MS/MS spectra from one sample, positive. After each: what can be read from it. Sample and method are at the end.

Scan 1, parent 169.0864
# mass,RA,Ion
53.0387,0.035,C4H5+
67.0543,0.043,C5H7+
79.0543,0.150,C6H7+ loss of C3H6O3
81.0699,0.570,C6H9+ loss of C3H4O3
95.0855,0.095,
99.0806,0.067,
109.0649,1.000,C7H9O+ loss of C2H4O2
111.0441,0.172,C6H7O2+ loss of C3H6O
123.0805,0.606,C8H11O+ loss of CH2O2
126.0312,0.040,
127.0755,0.091,C7H11O2+ loss of C2H2O
141.0548,0.144,
151.0756,0.043,C9H11O2+ loss of H2O
169.0863,0.076,C9H13O3+ precursor
Assignment: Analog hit: Vanylglycol | COc1cc(C(O)CO)ccc1O | [M+H-H2O]+ | delta +2.0157 | +H2. That gives C9H13O3+. The scaffold is a hypothesis. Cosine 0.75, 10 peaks. tR 225 s.

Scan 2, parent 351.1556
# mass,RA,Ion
56.0497,0.032,
84.0808,1.000,C5H10N+
222.0766,0.047,C11H12NO4+
305.1497,0.106,C16H21N2O4+ loss of CH2O2
351.1549,0.148,C17H23N2O6+ precursor
Assignment: Formula C17H22N2O6 ([M+H]+), rings plus double bonds: 8. No structure assigned. tR 226 s.

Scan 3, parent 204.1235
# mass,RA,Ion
79.0542,0.057,C6H7+
81.0698,0.267,C6H9+
99.0804,0.036,
109.0649,1.000,C7H9O+ loss of C2H9NO3
111.0441,0.077,C6H7O2+ loss of C3H11NO2
123.0805,0.280,C8H11O+ loss of CH7NO3
127.0756,0.041,C7H11O2+ loss of C2H7NO2
141.0911,0.097,C8H13O2+ loss of CH5NO2
144.1381,0.031,
151.0753,0.033,
169.0860,0.740,C9H13O3+ loss of H2O + NH3
187.0962,0.109,C9H15O4+ loss of NH3
Assignment: The ion is C9H18NO4+. Confidence 1.00. tR 228 s.

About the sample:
Species: Mus musculus
Instrument: Q Exactive
Data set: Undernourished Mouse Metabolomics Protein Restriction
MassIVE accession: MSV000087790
